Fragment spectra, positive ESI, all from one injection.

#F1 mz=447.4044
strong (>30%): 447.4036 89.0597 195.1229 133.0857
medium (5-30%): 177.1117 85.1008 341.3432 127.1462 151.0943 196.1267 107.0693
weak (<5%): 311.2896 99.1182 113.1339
Ion C26H55O5+, likely [M+H]+ of C26H54O5; structure open. (p = 0.95). RT 511 s.
Fragment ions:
  85.1008: C6H13+
  107.0693: C4H11O3+
  195.1229: C8H19O5+
  447.4036: C26H55O5+ precursor
Chance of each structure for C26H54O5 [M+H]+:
  2-[2-[2-(2-octadecoxyethoxy)ethoxy]ethoxy]ethanol, CCCCCCCCCCCCCCCCCCOCCOCCOCCOCCO (49%)
  something else (51%)

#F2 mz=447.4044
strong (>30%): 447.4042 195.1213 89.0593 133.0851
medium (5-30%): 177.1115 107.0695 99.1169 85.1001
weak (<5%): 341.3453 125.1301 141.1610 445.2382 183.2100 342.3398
The ion is C26H55O5+. (p = 0.96). RT 512 s.
Fragment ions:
  85.1001: C6H13+
  99.1169: C7H15+
  107.0695: C4H11O3+
  183.2100: C13H27+
  195.1213: C8H19O5+
  447.4042: C26H55O5+ precursor

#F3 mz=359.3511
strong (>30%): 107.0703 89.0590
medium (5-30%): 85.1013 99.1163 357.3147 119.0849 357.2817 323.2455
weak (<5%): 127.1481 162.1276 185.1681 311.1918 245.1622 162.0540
Ion C22H47O3+, likely [M+H]+ of C22H46O3; structure open. (p = 0.95). RT 515 s.
Fragment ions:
  85.1013: C6H13+
  99.1163: C7H15+
  107.0703: C4H11O3+
  127.1481: C9H19+
Chance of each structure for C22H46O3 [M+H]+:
  2-(2-octadecoxyethoxy)ethanol, CCCCCCCCCCCCCCCCCCOCCOCCO (42%)
  2-[2-(16-methylheptadecoxy)ethoxy]ethanol, CC(C)CCCCCCCCCCCCCCCOCCOCCO (6%)
  something else (52%)

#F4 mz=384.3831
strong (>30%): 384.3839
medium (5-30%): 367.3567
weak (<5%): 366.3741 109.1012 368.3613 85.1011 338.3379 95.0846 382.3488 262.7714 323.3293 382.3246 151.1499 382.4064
The ion is C24H50NO2+. (p = 0.99). RT 515 s.
Fragment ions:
  85.1011: C6H13+
  95.0846: C7H11+
  109.1012: C8H13+
  323.3293: C22H43O+
  367.3567: C24H47O2+
  384.3839: C24H50NO2+ precursor

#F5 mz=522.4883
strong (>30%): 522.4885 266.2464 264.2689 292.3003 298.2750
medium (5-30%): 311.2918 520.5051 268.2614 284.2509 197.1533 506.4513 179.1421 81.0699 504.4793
Best ion formula, uncertain: C33H64NO3+. (p = 0.61). RT 519 s.
Fragment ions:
  81.0699: C6H9+
  179.1421: C12H19O+
  197.1533: C12H21O2+
  264.2689: C18H34N+
  266.2464: C17H32NO+
  268.2614: C17H34NO+
  292.3003: C20H38N+
  522.4885: C33H64NO3+ precursor

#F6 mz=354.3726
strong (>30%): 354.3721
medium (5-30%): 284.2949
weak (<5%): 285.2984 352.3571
Ion C23H48NO+, likely [M+H]+ of C23H47NO; structure open. (p = 0.98). RT 519 s.
Fragment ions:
  284.2949: C18H38NO+
  354.3721: C23H48NO+ precursor

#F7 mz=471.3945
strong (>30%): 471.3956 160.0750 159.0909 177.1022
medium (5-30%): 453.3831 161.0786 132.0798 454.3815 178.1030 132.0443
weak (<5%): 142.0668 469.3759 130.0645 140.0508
Level 3: C30H50N2O2 | [M+H]+ | N-arachinoyl-5-hydroxytryptamide or isomer | [nH]1cc(CCNC(=O)CCCCCCCCCCCCCCCCCCC)c2cc(O)ccc12 The spectrum does not place double bonds or branches. RT 520 s.
Fragment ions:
  130.0645: C9H8N+
  132.0443: C8H6NO+
  132.0798: C9H10N+
  159.0909: C10H11N2+
  160.0750: C10H10NO+
  177.1022: C10H13N2O+
  453.3831: C30H49N2O+
  471.3956: C30H51N2O2+ precursor

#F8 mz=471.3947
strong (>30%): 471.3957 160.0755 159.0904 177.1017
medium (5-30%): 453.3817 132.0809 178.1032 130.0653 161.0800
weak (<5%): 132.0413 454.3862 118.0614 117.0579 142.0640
Tentative: N-arachinoyl-5-hydroxytryptamide (C30H50N2O2, [M+H]+), CCCCCCCCCCCCCCCCCCCC(=O)NCCc1c[nH]c2ccc(O)cc12, or a close isomer. Chain, branch and double-bond positions are not determined. RT 521 s.
Fragment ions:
  130.0653: C9H8N+
  132.0809: C9H10N+
  142.0640: C10H8N+
  159.0904: C10H11N2+
  160.0755: C10H10NO+
  177.1017: C10H13N2O+
  453.3817: C30H49N2O+
  471.3957: C30H51N2O2+ precursor

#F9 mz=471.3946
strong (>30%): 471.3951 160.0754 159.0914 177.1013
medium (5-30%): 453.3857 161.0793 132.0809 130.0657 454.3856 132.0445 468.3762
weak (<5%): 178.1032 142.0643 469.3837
N-arachinoyl-5-hydroxytryptamide, CCCCCCCCCCCCCCCCCCCC(=O)NCCc1c[nH]c2ccc(O)cc12 or a close isomer (C30H50N2O2, [M+H]+). Likely class: Indoles and derivatives. (p = 0.93). RT 522 s.
Fragment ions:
  130.0657: C9H8N+
  132.0445: C8H6NO+
  132.0809: C9H10N+
  142.0643: C10H8N+
  159.0914: C10H11N2+
  160.0754: C10H10NO+
  177.1013: C10H13N2O+
  471.3951: C30H51N2O2+ precursor
Chance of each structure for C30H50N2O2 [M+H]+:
  N-arachinoyl-5-hydroxytryptamide, CCCCCCCCCCCCCCCCCCCC(=O)NCCc1c[nH]c2ccc(O)cc12 (93%)
  something else (7%)

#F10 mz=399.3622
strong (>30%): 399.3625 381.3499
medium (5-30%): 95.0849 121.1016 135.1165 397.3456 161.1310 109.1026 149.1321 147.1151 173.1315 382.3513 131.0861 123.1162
The ion is C28H47O+. (p = 0.99). RT 526 s.
Fragment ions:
  95.0849: C7H11+
  121.1016: C9H13+
  123.1162: C9H15+
  131.0861: C10H11+
  135.1165: C10H15+
  149.1321: C11H17+
  161.1310: C12H17+
  173.1315: C13H17+
  381.3499: C28H45+
  399.3625: C28H47O+ precursor
Chance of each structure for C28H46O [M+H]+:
  campesta-7,22E-dien-3beta-ol, CC(C)C(C)C=CC(C)C1CCC2C3=CCC4CC(O)CCC4(C)C3CCC21C (25%)
  24-Methylenecholesterol, C=C(CCC(C)C1CCC2C3CC=C4CC(O)CCC4(C)C3CCC12C)C(C)C (14%)
  CCC(C)C=CCC(C)C1CCC2C3CC=C4CC(O)CCC4(C)C3CCC12C (7%)
  CC(C)CC=CCC(C)C1CCC2C3CC=C4CC(O)CCC4(C)C3CCC12C (6%)
  something else (48%)

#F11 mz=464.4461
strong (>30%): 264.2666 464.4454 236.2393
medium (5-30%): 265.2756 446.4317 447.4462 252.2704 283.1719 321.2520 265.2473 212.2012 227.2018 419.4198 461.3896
The ion is C30H58NO2+. Likely class: Sphingolipids. (p = 0.92). RT 527 s.
Fragment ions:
  212.2012: C13H26NO+
  264.2666: C18H34N+
  464.4454: C30H58NO2+ precursor

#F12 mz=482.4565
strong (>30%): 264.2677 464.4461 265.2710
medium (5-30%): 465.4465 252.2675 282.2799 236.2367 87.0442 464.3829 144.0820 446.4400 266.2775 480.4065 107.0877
Head-group and chain ions give ceramide: Cer 18:1;O2/12:0, C30H59NO3, [M+H]+. RT 528 s.
Fragment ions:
  87.0442: C4H7O2+
  236.2367: C16H30N+
  252.2675: C17H34N+
  264.2677: C18H34N+
  464.4461: C30H58NO2+

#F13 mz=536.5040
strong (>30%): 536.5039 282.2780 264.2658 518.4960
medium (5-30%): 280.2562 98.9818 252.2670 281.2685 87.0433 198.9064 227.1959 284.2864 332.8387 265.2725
ceramide; Cer 18:1;O2/16:1; C34H65NO3; [M+H]+. Double-bond positions are not determined. RT 529 s.
Fragment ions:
  87.0433: C4H7O2+
  252.2670: C17H34N+
  282.2780: C18H36NO+
  536.5039: C34H66NO3+ precursor

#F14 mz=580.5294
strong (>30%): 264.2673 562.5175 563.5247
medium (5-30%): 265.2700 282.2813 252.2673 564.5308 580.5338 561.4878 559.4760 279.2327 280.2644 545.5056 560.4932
Ion C36H70NO4+, likely [M+H]+ of C36H69NO4; structure open. Likely class: Sphingolipids. (p = 0.96). RT 532 s.
Fragment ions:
  252.2673: C17H34N+
  264.2673: C18H34N+
  562.5175: C36H68NO3+
  580.5338: C36H70NO4+ precursor

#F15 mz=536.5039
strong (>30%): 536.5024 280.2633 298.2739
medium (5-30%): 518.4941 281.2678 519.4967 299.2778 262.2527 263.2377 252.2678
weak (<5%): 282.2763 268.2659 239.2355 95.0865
The ion is C34H66NO3+. (p = 1.00). RT 533 s.
Fragment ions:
  239.2355: C16H31O+
  252.2678: C17H34N+
  262.2527: C18H32N+
  280.2633: C18H34NO+
  298.2739: C18H36NO2+
  518.4941: C34H64NO2+
  536.5024: C34H66NO3+ precursor

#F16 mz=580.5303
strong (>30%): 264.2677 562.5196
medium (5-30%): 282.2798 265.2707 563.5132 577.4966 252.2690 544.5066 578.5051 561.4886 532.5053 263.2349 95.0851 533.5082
Ion C36H70NO4+, likely [M+H]+ of C36H69NO4; structure open. Likely class: Sphingolipids. (p = 0.92). RT 533 s.
Fragment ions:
  95.0851: C7H11+
  252.2690: C17H34N+
  263.2349: C18H31O+
  264.2677: C18H34N+
  532.5053: C35H66NO2+
  544.5066: C36H66NO2+
  562.5196: C36H68NO3+

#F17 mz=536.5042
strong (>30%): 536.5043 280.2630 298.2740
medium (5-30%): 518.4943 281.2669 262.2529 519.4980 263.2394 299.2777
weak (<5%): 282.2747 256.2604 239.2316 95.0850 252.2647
Ion C34H66NO3+, likely [M+H]+ of C34H65NO3; structure open. (p = 0.94). RT 534 s.
Fragment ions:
  95.0850: C7H11+
  262.2529: C18H32N+
  280.2630: C18H34NO+
  298.2740: C18H36NO2+
  518.4943: C34H64NO2+
  536.5043: C34H66NO3+ precursor

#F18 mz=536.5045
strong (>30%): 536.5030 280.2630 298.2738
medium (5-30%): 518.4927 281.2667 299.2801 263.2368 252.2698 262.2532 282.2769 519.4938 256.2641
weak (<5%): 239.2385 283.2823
The ion is C34H66NO3+. (p = 1.00). RT 535 s.
Fragment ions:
  256.2641: C16H34NO+
  262.2532: C18H32N+
  263.2368: C18H31O+
  280.2630: C18H34NO+
  282.2769: C18H36NO+
  298.2738: C18H36NO2+
  518.4927: C34H64NO2+
  536.5030: C34H66NO3+ precursor

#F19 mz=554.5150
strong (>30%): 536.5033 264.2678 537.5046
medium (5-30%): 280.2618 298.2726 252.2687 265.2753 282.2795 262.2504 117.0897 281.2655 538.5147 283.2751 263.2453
[M+H]+ of Cer 34:1;O3, C34H67NO4. (p = 0.93). RT 535 s.
Fragment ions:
  117.0897: C6H13O2+
  252.2687: C17H34N+
  264.2678: C18H34N+
  280.2618: C18H34NO+
  282.2795: C18H36NO+
  298.2726: C18H36NO2+
  536.5033: C34H66NO3+

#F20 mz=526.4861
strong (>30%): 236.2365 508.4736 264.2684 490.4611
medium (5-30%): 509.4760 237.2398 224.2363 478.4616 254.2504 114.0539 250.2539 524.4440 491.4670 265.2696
The ion is C32H64NO4+. (p = 1.00). RT 538 s.
Fragment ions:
  114.0539: C5H8NO2+
  224.2363: C15H30N+
  236.2365: C16H30N+
  264.2684: C18H34N+
  478.4616: C31H60NO2+
  490.4611: C32H60NO2+
  508.4736: C32H62NO3+

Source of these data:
Organism or sample type: Homo sapiens
Mass spectrometer: maXis
Study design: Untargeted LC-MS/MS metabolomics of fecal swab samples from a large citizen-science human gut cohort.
Clinical group: unhealthy (not otherwise specified)
Material: feces
Extract: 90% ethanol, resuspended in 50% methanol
Title: AmericanGut3K dataset
